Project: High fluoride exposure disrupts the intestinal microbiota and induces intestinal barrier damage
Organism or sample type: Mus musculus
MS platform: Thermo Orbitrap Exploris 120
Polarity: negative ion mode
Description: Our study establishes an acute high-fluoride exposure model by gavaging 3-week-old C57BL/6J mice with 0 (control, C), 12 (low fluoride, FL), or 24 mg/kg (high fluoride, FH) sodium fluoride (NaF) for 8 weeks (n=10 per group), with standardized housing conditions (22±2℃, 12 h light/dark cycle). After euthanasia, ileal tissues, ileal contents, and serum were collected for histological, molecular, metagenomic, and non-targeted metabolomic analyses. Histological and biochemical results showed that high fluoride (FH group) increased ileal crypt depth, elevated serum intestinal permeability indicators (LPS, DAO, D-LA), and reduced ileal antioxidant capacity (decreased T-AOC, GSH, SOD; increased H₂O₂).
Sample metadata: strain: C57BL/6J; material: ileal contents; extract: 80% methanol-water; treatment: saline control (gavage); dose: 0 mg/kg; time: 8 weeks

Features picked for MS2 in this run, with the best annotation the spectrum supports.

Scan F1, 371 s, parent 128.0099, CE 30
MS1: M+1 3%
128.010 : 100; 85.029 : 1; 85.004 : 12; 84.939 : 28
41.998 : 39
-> The ion is C3H2N3O3-.

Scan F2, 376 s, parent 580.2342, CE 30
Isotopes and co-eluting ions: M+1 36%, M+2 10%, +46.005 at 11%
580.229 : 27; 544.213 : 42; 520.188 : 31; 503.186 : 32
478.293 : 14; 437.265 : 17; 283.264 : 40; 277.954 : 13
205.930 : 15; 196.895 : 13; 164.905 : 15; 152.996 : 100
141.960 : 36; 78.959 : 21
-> Not annotated.

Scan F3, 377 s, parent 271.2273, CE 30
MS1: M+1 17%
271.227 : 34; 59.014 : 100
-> The ion is C16H31O3-. Class: Fatty Acyls.

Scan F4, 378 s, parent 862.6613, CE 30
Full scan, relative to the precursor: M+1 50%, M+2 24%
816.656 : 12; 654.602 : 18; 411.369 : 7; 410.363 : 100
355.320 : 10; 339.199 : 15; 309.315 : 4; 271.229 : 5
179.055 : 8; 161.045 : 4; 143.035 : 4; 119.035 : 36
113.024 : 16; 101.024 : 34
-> The ion is C47H92NO12-.

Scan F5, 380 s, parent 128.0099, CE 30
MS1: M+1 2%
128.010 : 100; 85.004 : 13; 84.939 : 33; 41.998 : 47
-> Fragments: 85.004 C2HN2O2-, 41.998 CNO-. The ion is C3H2N3O3-.

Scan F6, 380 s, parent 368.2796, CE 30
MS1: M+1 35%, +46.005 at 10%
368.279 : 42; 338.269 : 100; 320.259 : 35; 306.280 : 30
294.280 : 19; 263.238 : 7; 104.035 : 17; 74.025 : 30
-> The ion is C21H38NO4-. Class: Carboxylic acids and derivatives.

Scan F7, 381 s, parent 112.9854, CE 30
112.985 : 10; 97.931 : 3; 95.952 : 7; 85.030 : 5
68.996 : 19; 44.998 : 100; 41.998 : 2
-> The ion is C2H2NaO4-. This ion alone may not settle the call.

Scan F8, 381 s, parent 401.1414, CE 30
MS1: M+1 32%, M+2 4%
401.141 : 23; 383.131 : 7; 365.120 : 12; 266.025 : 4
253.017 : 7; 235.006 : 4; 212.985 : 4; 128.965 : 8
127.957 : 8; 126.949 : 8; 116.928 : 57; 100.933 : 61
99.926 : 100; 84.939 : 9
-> No confident match or formula.

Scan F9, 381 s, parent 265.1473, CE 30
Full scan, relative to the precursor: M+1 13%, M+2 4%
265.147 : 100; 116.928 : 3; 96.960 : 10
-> Dodecyl sulfate, CCCCCCCCCCCCOS(=O)(=O)O or a close isomer (C12H26O4S, [M-H]-). Class: Organic sulfuric acids and derivatives.
Chance of each structure for C12H26O4S [M-H]-: 0.91 Dodecyl sulfate, CCCCCCCCCCCCOS(=O)(=O)O | 0.09 something else

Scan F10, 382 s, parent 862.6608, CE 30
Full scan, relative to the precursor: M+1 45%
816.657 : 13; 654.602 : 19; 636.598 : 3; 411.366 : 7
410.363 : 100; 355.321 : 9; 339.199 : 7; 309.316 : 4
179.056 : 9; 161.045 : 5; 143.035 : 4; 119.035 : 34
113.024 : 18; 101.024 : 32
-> Fragment formulas: 654.602 C40H80NO5-, 410.363 C25H48NO3-, 119.035 C4H7O4-, 101.024 C4H5O3-. The ion is C47H92NO12-.

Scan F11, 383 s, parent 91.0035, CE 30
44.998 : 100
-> The ion is C2H3O4-.

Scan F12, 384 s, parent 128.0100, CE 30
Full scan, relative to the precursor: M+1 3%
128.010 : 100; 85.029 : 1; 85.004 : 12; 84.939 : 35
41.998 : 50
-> The ion is C3H2N3O3-.

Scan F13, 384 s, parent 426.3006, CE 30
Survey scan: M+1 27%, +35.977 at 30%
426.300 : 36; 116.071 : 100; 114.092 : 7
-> [M-H]- of FA 22:6 amide of valine, C27H41NO3.

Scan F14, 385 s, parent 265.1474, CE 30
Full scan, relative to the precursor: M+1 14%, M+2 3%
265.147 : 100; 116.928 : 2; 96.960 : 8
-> Dodecyl sulfate, CCCCCCCCCCCCOS(=O)(=O)O or a close isomer (C12H26O4S, [M-H]-). Class: Organic sulfuric acids and derivatives.
Chance of each structure for C12H26O4S [M-H]-: 0.91 Dodecyl sulfate, CCCCCCCCCCCCOS(=O)(=O)O | 0.09 something else

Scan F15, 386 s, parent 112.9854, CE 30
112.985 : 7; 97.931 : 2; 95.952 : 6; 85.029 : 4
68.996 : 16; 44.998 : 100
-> The ion is C2H2NaO4-. This ion alone may not settle the call.

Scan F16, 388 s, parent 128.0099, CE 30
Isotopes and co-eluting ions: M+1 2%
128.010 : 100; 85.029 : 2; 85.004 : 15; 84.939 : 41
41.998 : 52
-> The ion is C3H2N3O3-.

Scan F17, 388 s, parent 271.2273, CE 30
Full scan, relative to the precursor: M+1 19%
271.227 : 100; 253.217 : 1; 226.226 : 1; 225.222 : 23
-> The ion is C16H31O3-.

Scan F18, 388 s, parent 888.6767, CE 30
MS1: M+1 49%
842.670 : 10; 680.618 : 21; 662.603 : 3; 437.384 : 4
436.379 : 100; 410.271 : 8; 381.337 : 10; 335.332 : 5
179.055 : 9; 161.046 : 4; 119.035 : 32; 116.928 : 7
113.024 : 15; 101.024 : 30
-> The ion is C49H94NO12-.

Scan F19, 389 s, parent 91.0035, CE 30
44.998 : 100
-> The ion is C2H3O4-.

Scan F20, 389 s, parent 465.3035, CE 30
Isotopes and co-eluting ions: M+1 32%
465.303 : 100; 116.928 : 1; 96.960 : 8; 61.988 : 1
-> The ion is C27H45O4S-. Class: Steroids and steroid derivatives.
